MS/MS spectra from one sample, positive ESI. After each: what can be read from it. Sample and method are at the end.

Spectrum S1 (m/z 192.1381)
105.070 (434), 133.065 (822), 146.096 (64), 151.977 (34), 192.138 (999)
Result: Ion formula C12H18NO+; adduct and structure open. Confidence 1.00. tR 1.3 min.
Peak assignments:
  192.138 = C12H18NO+ (precursor)
  146.096 = C10H12N+
  133.065 = C9H9O+
  105.070 = C8H9+
Candidates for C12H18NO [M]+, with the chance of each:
  (4-acetylphenyl)methyl-trimethylazanium, CC(=O)c1ccc(C[N+](C)(C)C)cc1, p=27%
  none of these, p=73%

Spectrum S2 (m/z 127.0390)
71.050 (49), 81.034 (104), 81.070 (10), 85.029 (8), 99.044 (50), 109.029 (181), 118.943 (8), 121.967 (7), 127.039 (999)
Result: Level 3: related to the [M+H]+ ion of patulin, O=C1C=C2C(=CCOC2O)O1, with -CO (-27.9949 Da). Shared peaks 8, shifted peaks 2. So [M+H]+ of C6H6O3. The formula is firmer than the structure. tR 0.6 min.
Peak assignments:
  127.039 = C6H7O3+ (precursor)
  109.029 = C6H5O2+
  99.044 = C5H7O2+
  85.029 = C4H5O2+
  81.034 = C5H5O+
  71.050 = C4H7O+

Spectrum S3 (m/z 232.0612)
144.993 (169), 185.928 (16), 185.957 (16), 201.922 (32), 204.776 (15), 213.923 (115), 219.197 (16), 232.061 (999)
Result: Best structure, with high confidence: 3[N-Morpholino]propane sulfonic acid, O=S(=O)(O)CCCN1CCOCC1 (C7H15NO4S, [M+Na]+). Class: Oxazinanes. Confidence 0.94. tR 3.2 min.
Peak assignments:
  232.061 = C7H15NNaO4S+ (precursor)
  144.993 = C3H6NaO3S+
Candidates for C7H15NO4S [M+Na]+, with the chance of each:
  3[N-Morpholino]propane sulfonic acid, O=S(=O)(O)CCCN1CCOCC1, p=94%
  none of these, p=6%

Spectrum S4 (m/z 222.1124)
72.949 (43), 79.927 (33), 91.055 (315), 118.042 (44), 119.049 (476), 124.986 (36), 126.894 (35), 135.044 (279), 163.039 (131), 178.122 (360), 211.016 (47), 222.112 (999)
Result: Ion formula C12H16NO3+; adduct and structure open. Confidence 1.00. tR 1.8 min.
Peak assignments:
  222.112 = C12H16NO3+ (precursor)
  163.039 = C9H7O3+
  135.044 = C8H7O2+
  119.049 = C8H7O+
  91.055 = C7H7+

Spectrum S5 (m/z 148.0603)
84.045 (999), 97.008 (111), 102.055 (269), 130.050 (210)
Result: glutamic acid, C5H9NO4, [M+H]+, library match (level 2). SMILES NC(CCC(=O)O)C(=O)O. Compound class: Organic acids and derivatives / Carboxylic acids and derivatives. tR 1.2 min.
Peak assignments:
  130.050 = C5H8NO3+
  102.055 = C4H8NO2+
  84.045 = C4H6NO+

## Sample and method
Mass spectrometer: Q Exactive
Run type: blank
Title: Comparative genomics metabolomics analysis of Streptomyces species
